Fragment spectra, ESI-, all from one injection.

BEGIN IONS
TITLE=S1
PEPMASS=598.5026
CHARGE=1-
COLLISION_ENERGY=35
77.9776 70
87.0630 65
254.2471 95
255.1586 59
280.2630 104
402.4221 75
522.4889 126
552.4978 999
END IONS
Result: Ion formula C35H68NO6-; adduct and structure open. Confidence 1.00. Retention time: 363 s.
Peak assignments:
254.2471 = C16H32NO-
255.1586 = C14H23O4-
280.2630 = C18H34NO-
522.4889 = C33H64NO3- (C2H4O3 lost)
552.4978 = C34H66NO4- (CH2O2 lost)

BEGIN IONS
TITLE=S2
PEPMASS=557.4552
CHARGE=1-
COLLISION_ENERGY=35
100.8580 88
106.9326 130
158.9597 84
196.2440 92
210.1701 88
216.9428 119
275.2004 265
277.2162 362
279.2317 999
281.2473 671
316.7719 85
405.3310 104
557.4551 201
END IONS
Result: Ion formula C36H61O4-; adduct and structure open. Class: Fatty Acyls. Confidence 1.00. Retention time: 364 s.
Peak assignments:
275.2004 = C18H27O2-
277.2162 = C18H29O2-
279.2317 = C18H31O2-
281.2473 = C18H33O2-
557.4551 = C36H61O4- precursor

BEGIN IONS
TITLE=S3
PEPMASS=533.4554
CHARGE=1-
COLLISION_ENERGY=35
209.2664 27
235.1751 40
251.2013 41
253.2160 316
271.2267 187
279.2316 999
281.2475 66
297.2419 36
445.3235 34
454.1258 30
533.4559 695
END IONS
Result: Ion formula C34H61O4-; adduct and structure open. Class: Fatty Acyls. Confidence 1.00. Retention time: 354 s.
Peak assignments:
251.2013 = C16H27O2-
253.2160 = C16H29O2-
271.2267 = C16H31O3-
279.2316 = C18H31O2-
281.2475 = C18H33O2-
533.4559 = C34H61O4- precursor

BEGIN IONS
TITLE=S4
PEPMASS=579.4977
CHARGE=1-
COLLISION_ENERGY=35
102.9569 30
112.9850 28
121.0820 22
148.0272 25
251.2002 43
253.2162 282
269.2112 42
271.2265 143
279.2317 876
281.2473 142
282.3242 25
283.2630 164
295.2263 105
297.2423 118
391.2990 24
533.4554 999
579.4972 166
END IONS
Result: Ion C36H67O5-, likely [M-H]- of C36H68O5; structure open. Class: Fatty Acyls. Confidence 0.94. Retention time: 355 s.
Peak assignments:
251.2002 = C16H27O2-
253.2162 = C16H29O2-
269.2112 = C16H29O3-
271.2265 = C16H31O3-
279.2317 = C18H31O2-
281.2473 = C18H33O2-
283.2630 = C18H35O2-
295.2263 = C18H31O3-
297.2423 = C18H33O3-
533.4554 = C34H61O4- (C2H6O lost)
579.4972 = C36H67O5- precursor
Candidates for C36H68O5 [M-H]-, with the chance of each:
12-[(Z,12R)-12-hydroxyoctadec-9-enoyl]oxyoctadecanoic acid, CCCCCCC(O)CC=CCCCCCCCC(=O)OC(CCCCCC)CCCCCCCCCCC(=O)O (0.10)
[(Z,12R)-12-hydroxyoctadec-9-enoyl] 12-hydroxyoctadecanoate, CCCCCCC(O)CC=CCCCCCCCC(=O)OC(=O)CCCCCCCCCCC(O)CCCCCC (0.03)
not listed (0.87)

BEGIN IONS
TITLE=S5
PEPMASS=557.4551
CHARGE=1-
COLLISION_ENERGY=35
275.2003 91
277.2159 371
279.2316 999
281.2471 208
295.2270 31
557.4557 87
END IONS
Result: Ion formula C36H61O4-; adduct and structure open. Class: Fatty Acyls. Confidence 1.00. Retention time: 357 s.
Peak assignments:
275.2003 = C18H27O2-
277.2159 = C18H29O2-
279.2316 = C18H31O2-
281.2471 = C18H33O2-
557.4557 = C36H61O4- precursor

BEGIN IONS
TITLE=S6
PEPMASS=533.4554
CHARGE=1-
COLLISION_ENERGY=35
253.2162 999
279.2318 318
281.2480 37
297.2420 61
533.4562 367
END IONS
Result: Ion formula C34H61O4-; adduct and structure open. Class: Fatty Acyls. Confidence 1.00. Retention time: 365 s.
Peak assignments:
253.2162 = C16H29O2-
279.2318 = C18H31O2-
297.2420 = C18H33O3-
533.4562 = C34H61O4- precursor

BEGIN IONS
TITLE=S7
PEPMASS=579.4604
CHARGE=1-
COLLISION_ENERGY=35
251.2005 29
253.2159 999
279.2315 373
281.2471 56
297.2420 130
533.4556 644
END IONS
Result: Ion formula C35H63O6-; adduct and structure open. Class: Fatty Acyls. Confidence 0.99. Retention time: 364 s.
Peak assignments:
253.2159 = C16H29O2-
279.2315 = C18H31O2-
281.2471 = C18H33O2-
297.2420 = C18H33O3-
533.4556 = C34H61O4- (CH2O2 lost)

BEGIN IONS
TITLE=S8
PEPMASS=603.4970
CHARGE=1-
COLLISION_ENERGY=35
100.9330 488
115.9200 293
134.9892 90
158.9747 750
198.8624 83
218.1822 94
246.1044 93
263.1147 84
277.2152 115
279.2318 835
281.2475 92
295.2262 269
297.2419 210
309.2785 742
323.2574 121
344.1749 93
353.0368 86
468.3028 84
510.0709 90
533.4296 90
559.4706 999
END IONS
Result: No annotation. Retention time: 360 s.

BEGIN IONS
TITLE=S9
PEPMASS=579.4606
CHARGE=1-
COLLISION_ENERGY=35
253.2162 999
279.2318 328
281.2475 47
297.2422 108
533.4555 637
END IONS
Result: Ion formula C35H63O6-; adduct and structure open. Confidence 0.99. Retention time: 367 s.
Peak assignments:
253.2162 = C16H29O2-
279.2318 = C18H31O2-
281.2475 = C18H33O2-
297.2422 = C18H33O3-
533.4555 = C34H61O4- (CH2O2 lost)

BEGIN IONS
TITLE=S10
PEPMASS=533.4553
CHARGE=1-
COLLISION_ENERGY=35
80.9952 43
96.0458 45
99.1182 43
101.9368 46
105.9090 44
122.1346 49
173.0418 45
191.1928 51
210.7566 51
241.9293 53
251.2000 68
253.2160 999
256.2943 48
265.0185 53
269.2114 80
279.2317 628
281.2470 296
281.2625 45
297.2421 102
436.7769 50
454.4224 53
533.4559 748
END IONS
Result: Ion formula C34H61O4-; adduct and structure open. Class: Fatty Acyls. Confidence 1.00. Retention time: 361 s.
Peak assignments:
99.1182 = C7H15-
251.2000 = C16H27O2-
253.2160 = C16H29O2-
269.2114 = C16H29O3-
279.2317 = C18H31O2-
281.2470 = C18H33O2-
297.2421 = C18H33O3-
533.4559 = C34H61O4- precursor

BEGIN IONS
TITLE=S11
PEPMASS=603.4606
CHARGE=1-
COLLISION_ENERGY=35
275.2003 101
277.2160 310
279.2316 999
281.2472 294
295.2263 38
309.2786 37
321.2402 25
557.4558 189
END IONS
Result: Ion formula C37H63O6-; adduct and structure open. Class: Fatty Acyls. Confidence 0.99. Retention time: 357 s.
Peak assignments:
275.2003 = C18H27O2-
277.2160 = C18H29O2-
279.2316 = C18H31O2-
281.2472 = C18H33O2-
557.4558 = C36H61O4- (CH2O2 lost)

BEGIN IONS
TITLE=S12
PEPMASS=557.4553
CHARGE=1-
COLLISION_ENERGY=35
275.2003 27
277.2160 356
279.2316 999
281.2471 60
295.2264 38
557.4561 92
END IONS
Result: Ion formula C36H61O4-; adduct and structure open. Class: Fatty Acyls. Confidence 1.00. Retention time: 354 s.
Peak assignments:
277.2160 = C18H29O2-
279.2316 = C18H31O2-
281.2471 = C18H33O2-
557.4561 = C36H61O4- precursor

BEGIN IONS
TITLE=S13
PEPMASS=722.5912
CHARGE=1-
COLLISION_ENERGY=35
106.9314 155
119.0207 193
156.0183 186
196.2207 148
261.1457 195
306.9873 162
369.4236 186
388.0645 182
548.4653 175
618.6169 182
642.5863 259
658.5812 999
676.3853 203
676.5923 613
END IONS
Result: No confident match or formula. Retention time: 365 s.

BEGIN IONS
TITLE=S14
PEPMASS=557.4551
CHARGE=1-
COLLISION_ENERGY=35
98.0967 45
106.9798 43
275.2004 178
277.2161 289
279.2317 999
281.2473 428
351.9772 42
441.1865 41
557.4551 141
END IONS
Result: Ion formula C36H61O4-; adduct and structure open. Class: Fatty Acyls. Confidence 1.00. Retention time: 361 s.
Peak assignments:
275.2004 = C18H27O2-
277.2161 = C18H29O2-
279.2317 = C18H31O2-
281.2473 = C18H33O2-
557.4551 = C36H61O4- precursor

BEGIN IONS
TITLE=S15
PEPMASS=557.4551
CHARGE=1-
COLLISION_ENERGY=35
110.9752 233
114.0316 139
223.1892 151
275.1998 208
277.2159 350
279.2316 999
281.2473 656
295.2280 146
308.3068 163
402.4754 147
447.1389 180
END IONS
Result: Ion formula C36H61O4-; adduct and structure open. Class: Fatty Acyls. Confidence 1.00. Retention time: 367 s.
Peak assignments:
275.1998 = C18H27O2-
277.2159 = C18H29O2-
279.2316 = C18H31O2-
281.2473 = C18H33O2-
295.2280 = C18H31O3-

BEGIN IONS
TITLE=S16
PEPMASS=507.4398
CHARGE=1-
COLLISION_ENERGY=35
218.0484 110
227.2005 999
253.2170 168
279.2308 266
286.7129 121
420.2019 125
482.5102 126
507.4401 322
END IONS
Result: Ion formula C32H59O4-; adduct and structure open. Confidence 0.97. Retention time: 362 s.
Peak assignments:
227.2005 = C14H27O2-
253.2170 = C16H29O2-
279.2308 = C18H31O2-
507.4401 = C32H59O4- precursor

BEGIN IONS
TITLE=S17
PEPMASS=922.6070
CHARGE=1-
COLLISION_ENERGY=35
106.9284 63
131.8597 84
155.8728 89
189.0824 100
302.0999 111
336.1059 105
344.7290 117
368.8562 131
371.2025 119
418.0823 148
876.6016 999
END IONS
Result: No annotation. Retention time: 364 s.

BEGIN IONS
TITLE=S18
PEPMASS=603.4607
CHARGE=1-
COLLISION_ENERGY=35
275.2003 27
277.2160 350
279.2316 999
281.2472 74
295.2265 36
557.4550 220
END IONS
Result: Ion formula C37H63O6-; adduct and structure open. Class: Fatty Acyls. Confidence 0.99. Retention time: 354 s.
Peak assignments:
277.2160 = C18H29O2-
279.2316 = C18H31O2-
281.2472 = C18H33O2-
557.4550 = C36H61O4- (CH2O2 lost)

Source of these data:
Source: Homo sapiens
Acquired on: Obitrap ID-X Tribrid
Method: HILIC, negative ESI, metabolomics
Clinical group: deceased body donor
Material: tibial bone
Time: 872 days post-mortem
Decomposition stage: Skeletonised
Project: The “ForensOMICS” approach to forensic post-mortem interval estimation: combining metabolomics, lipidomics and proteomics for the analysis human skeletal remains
